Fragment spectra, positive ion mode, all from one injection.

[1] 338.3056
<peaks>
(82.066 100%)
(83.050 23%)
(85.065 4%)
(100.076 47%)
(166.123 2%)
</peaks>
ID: Likely formula C21H39NO2 ([M+H]+, ion C21H40NO2+). Estimated probability 0.71. Observed at 527 s.
Assigned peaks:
82.066 = C5H8N+
83.050 = C5H7O+
85.065 = C5H9O+
100.076 = C5H10NO+

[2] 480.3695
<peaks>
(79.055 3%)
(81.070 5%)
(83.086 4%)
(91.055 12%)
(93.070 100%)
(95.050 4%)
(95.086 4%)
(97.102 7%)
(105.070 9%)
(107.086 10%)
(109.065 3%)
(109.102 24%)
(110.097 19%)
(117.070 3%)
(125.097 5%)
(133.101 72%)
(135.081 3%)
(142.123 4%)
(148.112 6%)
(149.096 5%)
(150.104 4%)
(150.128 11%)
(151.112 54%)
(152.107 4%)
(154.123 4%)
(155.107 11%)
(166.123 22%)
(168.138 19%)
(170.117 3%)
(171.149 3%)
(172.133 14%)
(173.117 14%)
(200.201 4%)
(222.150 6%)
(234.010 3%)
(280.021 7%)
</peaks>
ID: Composition C28H50NO5+; not identified further. Estimated probability 0.93. Observed at 534 s.
Assigned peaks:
81.070 = C6H9+
91.055 = C7H7+
93.070 = C7H9+
95.050 = C6H7O+
95.086 = C7H11+
97.102 = C7H13+
105.070 = C8H9+
107.086 = C8H11+
109.102 = C8H13+
110.097 = C7H12N+
125.097 = C8H13O+
133.101 = C10H13+
148.112 = C10H14N+
149.096 = C10H13O+
150.128 = C10H16N+
151.112 = C10H15O+
154.123 = C9H16NO+
155.107 = C9H15O2+
166.123 = C10H16NO+
168.138 = C10H18NO+
172.133 = C9H18NO2+
173.117 = C9H17O3+
222.150 = C13H20NO2+

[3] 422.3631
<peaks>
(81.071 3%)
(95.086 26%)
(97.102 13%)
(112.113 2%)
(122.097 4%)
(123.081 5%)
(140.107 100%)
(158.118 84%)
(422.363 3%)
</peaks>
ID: Likely formula C26H47NO3 ([M+H]+, ion C26H48NO3+). Estimated probability 0.81. Observed at 538 s.
Assigned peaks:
95.086 = C7H11+
97.102 = C7H13+
123.081 = C8H11O+
140.107 = C8H14NO+
158.118 = C8H16NO2+
422.363 = precursor

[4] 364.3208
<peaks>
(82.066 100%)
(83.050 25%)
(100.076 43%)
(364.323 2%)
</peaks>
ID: Composition C23H42NO2+; not identified further. Estimated probability 0.99. Observed at 540 s.
Assigned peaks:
82.066 = C5H8N+
83.050 = C5H7O+
100.076 = C5H10NO+
364.323 = precursor

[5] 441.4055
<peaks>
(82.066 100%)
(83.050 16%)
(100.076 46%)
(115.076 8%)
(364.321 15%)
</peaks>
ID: Tentative composition C26H53N2O3+. Estimated probability 0.59. Observed at 542 s.
Assigned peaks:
82.066 = C5H8N+
83.050 = C5H7O+
100.076 = C5H10NO+
115.076 = C6H11O2+
364.321 = C23H42NO2+ (C3H11NO lost)

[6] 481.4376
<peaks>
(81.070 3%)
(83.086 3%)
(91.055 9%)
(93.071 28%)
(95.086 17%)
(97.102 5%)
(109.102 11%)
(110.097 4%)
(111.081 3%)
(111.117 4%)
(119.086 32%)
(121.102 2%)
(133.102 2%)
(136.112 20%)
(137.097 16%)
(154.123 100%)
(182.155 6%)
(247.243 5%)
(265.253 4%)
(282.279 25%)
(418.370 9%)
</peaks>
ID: Tentative composition C29H57N2O3+. Estimated probability 0.55. Observed at 545 s.
Assigned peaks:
91.055 = C7H7+
93.071 = C7H9+
95.086 = C7H11+
97.102 = C7H13+
109.102 = C8H13+
110.097 = C7H12N+
119.086 = C9H11+
136.112 = C9H14N+
137.097 = C9H13O+
154.123 = C9H16NO+
182.155 = C11H20NO+
247.243 = C18H31+
265.253 = C18H33O+
282.279 = C18H36NO+
418.370 = C27H48NO2+ (C2H9NO lost)

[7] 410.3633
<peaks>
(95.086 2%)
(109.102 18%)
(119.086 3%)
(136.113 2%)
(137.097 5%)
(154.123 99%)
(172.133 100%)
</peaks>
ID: Likely formula C25H47NO3 ([M+H]+, ion C25H48NO3+). Estimated probability 0.95. Observed at 545 s.
Ranked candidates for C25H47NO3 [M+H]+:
15% CCCCCCCCCCCCCCCC(=O)NCC1(CC(=O)O)CCCCC1 (in silico)
5% 2-(hexadecanoylamino)-6-methyl-5-methylideneheptanoic acid, C=C(CCC(NC(=O)CCCCCCCCCCCCCCC)C(=O)O)C(C)C
80% none of these
Assigned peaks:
109.102 = C8H13+
137.097 = C9H13O+
154.123 = C9H16NO+
172.133 = C9H18NO2+

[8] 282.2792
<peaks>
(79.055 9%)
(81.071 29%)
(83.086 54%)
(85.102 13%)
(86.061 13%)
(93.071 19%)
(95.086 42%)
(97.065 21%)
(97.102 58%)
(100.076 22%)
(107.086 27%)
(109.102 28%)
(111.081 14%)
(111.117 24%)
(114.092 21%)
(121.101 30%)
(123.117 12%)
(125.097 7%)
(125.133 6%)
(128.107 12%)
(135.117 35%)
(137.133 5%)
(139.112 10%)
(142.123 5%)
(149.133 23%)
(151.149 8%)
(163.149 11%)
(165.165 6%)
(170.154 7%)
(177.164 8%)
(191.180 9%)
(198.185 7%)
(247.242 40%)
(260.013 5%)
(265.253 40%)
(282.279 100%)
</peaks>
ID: Composition C18H36NO+; not identified further. Estimated probability 1.00. Possibly an in-source product of scan 6. Observed at 546 s.
Assigned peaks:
79.055 = C6H7+
81.071 = C6H9+
83.086 = C6H11+
85.102 = C6H13+
86.061 = C4H8NO+
93.071 = C7H9+
95.086 = C7H11+
97.065 = C6H9O+
97.102 = C7H13+
100.076 = C5H10NO+
107.086 = C8H11+
109.102 = C8H13+
111.081 = C7H11O+
111.117 = C8H15+
114.092 = C6H12NO+
121.101 = C9H13+
123.117 = C9H15+
125.097 = C8H13O+
125.133 = C9H17+
128.107 = C7H14NO+
135.117 = C10H15+
137.133 = C10H17+
139.112 = C9H15O+
142.123 = C8H16NO+
149.133 = C11H17+
151.149 = C11H19+
165.165 = C12H21+
170.154 = C10H20NO+
198.185 = C12H24NO+ (C6H12 lost)
247.242 = C18H31+ (H2O + NH3 lost)
265.253 = C18H33O+ (NH3 lost)
282.279 = precursor

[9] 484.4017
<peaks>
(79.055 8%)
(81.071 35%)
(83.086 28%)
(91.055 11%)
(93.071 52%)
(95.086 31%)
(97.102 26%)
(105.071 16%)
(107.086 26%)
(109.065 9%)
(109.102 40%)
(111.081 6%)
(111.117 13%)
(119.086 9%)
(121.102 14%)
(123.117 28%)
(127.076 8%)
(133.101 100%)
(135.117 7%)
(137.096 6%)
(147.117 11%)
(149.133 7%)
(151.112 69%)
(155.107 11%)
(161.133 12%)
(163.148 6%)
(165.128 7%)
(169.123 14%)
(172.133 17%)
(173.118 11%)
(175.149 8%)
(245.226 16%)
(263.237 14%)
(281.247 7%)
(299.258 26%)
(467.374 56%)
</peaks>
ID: Likely formula C28H50O5 ([M+NH4]+, ion C28H54NO5+). Likely class: Fatty Acyls. Estimated probability 0.99. Observed at 552 s.
Assigned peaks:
79.055 = C6H7+
81.071 = C6H9+
83.086 = C6H11+
91.055 = C7H7+
93.071 = C7H9+
95.086 = C7H11+
97.102 = C7H13+
105.071 = C8H9+
107.086 = C8H11+
109.065 = C7H9O+
109.102 = C8H13+
111.081 = C7H11O+
111.117 = C8H15+
119.086 = C9H11+
121.102 = C9H13+
123.117 = C9H15+
127.076 = C7H11O2+
133.101 = C10H13+
135.117 = C10H15+
137.096 = C9H13O+
147.117 = C11H15+
149.133 = C11H17+
151.112 = C10H15O+
155.107 = C9H15O2+
161.133 = C12H17+
165.128 = C11H17O+
169.123 = C10H17O2+
172.133 = C9H18NO2+
173.118 = C9H17O3+
175.149 = C13H19+
263.237 = C18H31O+
467.374 = C28H51O5+ (NH3 lost)

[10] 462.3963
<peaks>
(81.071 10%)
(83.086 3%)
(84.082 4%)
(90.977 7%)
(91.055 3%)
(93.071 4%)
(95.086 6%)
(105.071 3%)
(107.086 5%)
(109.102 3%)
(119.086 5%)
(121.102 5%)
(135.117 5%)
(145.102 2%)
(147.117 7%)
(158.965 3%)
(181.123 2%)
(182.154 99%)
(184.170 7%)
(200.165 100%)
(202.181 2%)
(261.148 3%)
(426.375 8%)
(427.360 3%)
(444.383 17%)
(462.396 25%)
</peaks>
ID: Composition C29H52NO3+; not identified further. Estimated probability 0.95. Observed at 555 s.
Assigned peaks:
81.071 = C6H9+
93.071 = C7H9+
95.086 = C7H11+
107.086 = C8H11+
119.086 = C9H11+
121.102 = C9H13+
135.117 = C10H15+
147.117 = C11H15+
182.154 = C11H20NO+
184.170 = C11H22NO+
200.165 = C11H22NO2+
426.375 = C29H48NO+ (2 H2O lost)
462.396 = precursor

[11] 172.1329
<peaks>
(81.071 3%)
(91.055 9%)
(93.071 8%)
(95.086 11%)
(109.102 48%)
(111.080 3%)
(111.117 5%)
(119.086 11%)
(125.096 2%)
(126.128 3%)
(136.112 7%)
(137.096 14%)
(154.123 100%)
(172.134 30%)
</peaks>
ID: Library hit: gabapentin; C9H17NO2; [M+H]+; NCC1(CC(=O)O)CCCCC1. (Carboxylic acids and derivatives). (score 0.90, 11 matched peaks). Observed at 556 s.
Assigned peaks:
81.071 = C6H9+ (C3H9NO2 lost)
91.055 = C7H7+ (C2H11NO2 lost)
93.071 = C7H9+ (C2H9NO2 lost)
95.086 = C7H11+ (C2H7NO2 lost)
109.102 = C8H13+ (CH5NO2 lost)
119.086 = C9H11+ (2 H2O + NH3 lost)
126.128 = C8H16N+ (CH2O2 lost)
136.112 = C9H14N+ (2 H2O lost)
137.096 = C9H13O+ (H2O + NH3 lost)
154.123 = C9H16NO+ (H2O lost)
172.134 = precursor

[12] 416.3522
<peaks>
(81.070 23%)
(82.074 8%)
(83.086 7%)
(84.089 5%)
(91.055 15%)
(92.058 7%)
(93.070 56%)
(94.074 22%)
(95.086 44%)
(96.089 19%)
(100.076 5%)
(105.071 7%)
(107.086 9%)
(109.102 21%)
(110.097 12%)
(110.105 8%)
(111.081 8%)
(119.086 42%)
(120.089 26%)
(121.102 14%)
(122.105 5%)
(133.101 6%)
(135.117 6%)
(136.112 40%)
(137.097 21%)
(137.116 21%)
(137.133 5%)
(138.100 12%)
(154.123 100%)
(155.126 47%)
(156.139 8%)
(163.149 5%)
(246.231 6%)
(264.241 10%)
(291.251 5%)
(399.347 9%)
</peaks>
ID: Composition C27H46NO2+; not identified further. Estimated probability 1.00. Observed at 557 s.
Assigned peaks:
81.070 = C6H9+
83.086 = C6H11+
91.055 = C7H7+
93.070 = C7H9+
95.086 = C7H11+
100.076 = C5H10NO+
105.071 = C8H9+
107.086 = C8H11+
109.102 = C8H13+
110.097 = C7H12N+
111.081 = C7H11O+
119.086 = C9H11+
121.102 = C9H13+
133.101 = C10H13+
135.117 = C10H15+
136.112 = C9H14N+
137.097 = C9H13O+
137.133 = C10H17+
154.123 = C9H16NO+
156.139 = C9H18NO+
163.149 = C12H19+

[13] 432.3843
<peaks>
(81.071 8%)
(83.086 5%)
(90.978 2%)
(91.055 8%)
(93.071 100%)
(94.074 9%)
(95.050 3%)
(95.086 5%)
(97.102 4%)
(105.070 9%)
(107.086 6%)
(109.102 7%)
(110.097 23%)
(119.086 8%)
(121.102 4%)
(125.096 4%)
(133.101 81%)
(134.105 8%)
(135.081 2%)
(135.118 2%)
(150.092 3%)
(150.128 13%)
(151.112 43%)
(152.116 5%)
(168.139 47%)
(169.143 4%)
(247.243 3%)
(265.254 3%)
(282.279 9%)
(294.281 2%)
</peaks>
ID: Likely formula C28H49NO2 ([M+H]+, ion C28H50NO2+). Estimated probability 0.76. Observed at 559 s.
Assigned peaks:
81.071 = C6H9+
83.086 = C6H11+
91.055 = C7H7+
93.071 = C7H9+
95.086 = C7H11+
97.102 = C7H13+
105.070 = C8H9+
107.086 = C8H11+
109.102 = C8H13+
110.097 = C7H12N+
119.086 = C9H11+
133.101 = C10H13+
150.128 = C10H16N+
151.112 = C10H15O+
168.139 = C10H18NO+
282.279 = C18H36NO+

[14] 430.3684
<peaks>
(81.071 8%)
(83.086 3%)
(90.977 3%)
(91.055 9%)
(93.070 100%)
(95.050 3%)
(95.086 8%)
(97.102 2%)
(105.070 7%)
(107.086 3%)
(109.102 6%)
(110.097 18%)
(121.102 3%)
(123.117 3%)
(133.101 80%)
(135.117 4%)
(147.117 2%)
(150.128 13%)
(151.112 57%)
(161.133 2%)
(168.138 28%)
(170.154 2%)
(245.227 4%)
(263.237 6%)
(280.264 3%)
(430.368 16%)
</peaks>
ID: Composition C28H48NO2+; not identified further. Estimated probability 1.00. Observed at 560 s.
Assigned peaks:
81.071 = C6H9+
91.055 = C7H7+
93.070 = C7H9+
95.086 = C7H11+
105.070 = C8H9+
109.102 = C8H13+
110.097 = C7H12N+
133.101 = C10H13+
150.128 = C10H16N+
151.112 = C10H15O+
168.138 = C10H18NO+
245.227 = C18H29+
263.237 = C18H31O+
430.368 = precursor

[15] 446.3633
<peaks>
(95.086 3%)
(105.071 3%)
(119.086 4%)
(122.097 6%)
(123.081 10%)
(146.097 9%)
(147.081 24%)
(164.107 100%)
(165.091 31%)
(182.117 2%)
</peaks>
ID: Composition C28H48NO3+; not identified further. Estimated probability 0.99. Observed at 560 s.
Assigned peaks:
119.086 = C9H11+
122.097 = C8H12N+
123.081 = C8H11O+
146.097 = C10H12N+
147.081 = C10H11O+
164.107 = C10H14NO+
165.091 = C10H13O2+

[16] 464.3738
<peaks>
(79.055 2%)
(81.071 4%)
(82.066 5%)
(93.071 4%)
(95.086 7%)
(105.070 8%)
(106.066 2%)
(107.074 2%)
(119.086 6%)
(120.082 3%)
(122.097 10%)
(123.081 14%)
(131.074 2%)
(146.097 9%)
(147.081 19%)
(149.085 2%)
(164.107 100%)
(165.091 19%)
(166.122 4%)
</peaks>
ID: Composition C28H50NO4+; not identified further. Estimated probability 0.94. Observed at 562 s.
Assigned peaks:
82.066 = C5H8N+
95.086 = C7H11+
105.070 = C8H9+
119.086 = C9H11+
122.097 = C8H12N+
123.081 = C8H11O+
146.097 = C10H12N+
147.081 = C10H11O+
164.107 = C10H14NO+
165.091 = C10H13O2+

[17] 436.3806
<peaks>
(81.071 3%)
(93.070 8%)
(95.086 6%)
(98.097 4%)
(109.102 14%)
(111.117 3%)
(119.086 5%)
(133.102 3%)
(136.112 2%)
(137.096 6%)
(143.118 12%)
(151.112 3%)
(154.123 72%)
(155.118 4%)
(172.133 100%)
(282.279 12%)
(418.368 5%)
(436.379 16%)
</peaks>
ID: Likely formula C27H49NO3 ([M+H]+, ion C27H50NO3+). Estimated probability 0.91. Observed at 563 s.
Assigned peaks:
93.070 = C7H9+
95.086 = C7H11+
98.097 = C6H12N+
109.102 = C8H13+
119.086 = C9H11+
137.096 = C9H13O+
154.123 = C9H16NO+
172.133 = C9H18NO2+
282.279 = C18H36NO+
436.379 = precursor

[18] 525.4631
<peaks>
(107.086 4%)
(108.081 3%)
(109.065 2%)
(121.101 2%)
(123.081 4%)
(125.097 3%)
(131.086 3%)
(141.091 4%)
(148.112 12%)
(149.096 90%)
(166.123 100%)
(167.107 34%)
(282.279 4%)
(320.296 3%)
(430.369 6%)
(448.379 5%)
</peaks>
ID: Composition C31H61N2O4+; not identified further. Estimated probability 0.91. Observed at 563 s.
Assigned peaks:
148.112 = C10H14N+
149.096 = C10H13O+
166.123 = C10H16NO+
167.107 = C10H15O2+
430.369 = C28H48NO2+ (C3H13NO2 lost)
448.379 = C28H50NO3+ (C3H11NO lost)

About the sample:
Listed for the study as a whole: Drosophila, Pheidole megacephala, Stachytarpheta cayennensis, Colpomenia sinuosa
Instrument: Q Exactive
Preparation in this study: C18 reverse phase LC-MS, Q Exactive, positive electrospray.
Sample metadata: method: C18 reverse phase, positive mode, Q Exactive; extract: methanol (100%); material: seawater dissolved organic matter; latitude and longitude as deposited: 21.64 N, 158.07 W
Dataset: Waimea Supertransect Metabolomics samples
